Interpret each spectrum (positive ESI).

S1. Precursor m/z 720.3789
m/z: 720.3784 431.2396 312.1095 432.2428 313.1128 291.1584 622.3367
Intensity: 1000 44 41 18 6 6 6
ion: [C40H47FN9O3+ precursor] [C29H32FO2+] [C15H14N5O3+] - - [C10H20FN6O3+] [C35H42N8O3+•]
Interpretation: Level 4: C40H46FN9O3 | [M+H]+. Eluted at 148 s.

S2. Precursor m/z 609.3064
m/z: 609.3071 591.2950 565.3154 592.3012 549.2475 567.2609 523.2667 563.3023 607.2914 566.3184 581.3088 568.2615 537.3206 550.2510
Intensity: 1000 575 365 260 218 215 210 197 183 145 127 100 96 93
ion: [C35H45O9+ precursor] [C35H43O8+ (loss of H2O)] [C34H45O7+ (loss of CO2)] - [C32H37O8+ (loss of C3H8O)] [C32H39O9+ (loss of C3H6)] - [C34H43O7+ (loss of CH2O2)] - - [C34H45O8+ (loss of CO)] - [C33H45O6+ (loss of C2O3)] -
Interpretation: Formula only (level 4): C35H44O9, [M+H]+. Eluted at 328 s.

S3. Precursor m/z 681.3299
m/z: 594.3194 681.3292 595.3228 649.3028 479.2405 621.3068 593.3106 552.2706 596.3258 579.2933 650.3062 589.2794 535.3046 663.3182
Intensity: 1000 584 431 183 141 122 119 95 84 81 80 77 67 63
ion: [C37H38N8+•] [C38H40F3N8O+ precursor] - [C37H36F3N8+ (loss of CH4O)] [C28H30F3N4+] - - [C29H33F3N7O+] - [C36H37F2N4O+] - - - [C38H38F3N8+ (loss of H2O)]
Interpretation: Ion C38H40F3N8O+; neutral C38H39F3N8O, RDBE 22; structure open. Eluted at 359 s.

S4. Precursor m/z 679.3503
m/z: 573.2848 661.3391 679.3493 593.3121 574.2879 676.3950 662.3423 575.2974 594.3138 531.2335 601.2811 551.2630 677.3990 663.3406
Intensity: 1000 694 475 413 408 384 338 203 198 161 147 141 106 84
ion: [C39H40FNS+•] [C41H46FN4OS+ (loss of H2O)] [C41H48FN4O2S+ precursor] - - - - [C39H43O2S+] - - - [C34H36FN4S+] - -
Interpretation: Level 4: C41H47FN4O2S | [M+H]+. Eluted at 367 s.

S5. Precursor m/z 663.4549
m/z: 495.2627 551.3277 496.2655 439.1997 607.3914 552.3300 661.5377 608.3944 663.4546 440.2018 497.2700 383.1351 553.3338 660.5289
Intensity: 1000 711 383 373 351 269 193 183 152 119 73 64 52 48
ion: - [C34H48O4P+] - - [C38H56O4P+ (loss of C4H8)] - - - [C42H64O4P+ precursor] - - - - -
Interpretation: Tris(2,4-di-tert-butylphenyl)phosphate, C42H63O4P, [M+H]+, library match (level 2). SMILES CC(C)(C)c1ccc(OP(=O)(Oc2ccc(C(C)(C)C)cc2C(C)(C)C)Oc2ccc(C(C)(C)C)cc2C(C)(C)C)c(C(C)(C)C)c1. Belongs to Organic acids and derivatives > Organic phosphoric acids and derivatives. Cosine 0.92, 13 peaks. Eluted at 479 s.

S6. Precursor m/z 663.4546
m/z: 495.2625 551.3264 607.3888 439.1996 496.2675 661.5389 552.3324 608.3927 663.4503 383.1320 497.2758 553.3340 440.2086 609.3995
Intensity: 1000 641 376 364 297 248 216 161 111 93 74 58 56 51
ion: - [C34H48O4P+] [C38H56O4P+ (loss of C4H8)] - - - - - [C42H64O4P+ precursor] - - - - -
Interpretation: Neutral formula C42H63O4P ([M+H]+); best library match Tris(2,4-di-tert-butylphenyl)phosphate, SMILES CC(C)(C)c1ccc(OP(=O)(Oc2ccc(C(C)(C)C)cc2C(C)(C)C)Oc2ccc(C(C)(C)C)cc2C(C)(C)C)c(C(C)(C)C)c1. A positional isomer or stereoisomer could give the same spectrum. Belongs to Organic acids and derivatives > Organic phosphoric acids and derivatives. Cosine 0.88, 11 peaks. Eluted at 483 s.

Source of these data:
Organism: Moorena bouillonii
Acquired on: impact HD
Latitude and longitude as deposited: 14.28 S, 170.72 W
Shrimp association: shrimp
Extract: dichloromethane-methanol (2:1)
Setting: American Samoa
Material: cyanobacterial biomass
Dataset: Moorena bouillonii extracts
Repository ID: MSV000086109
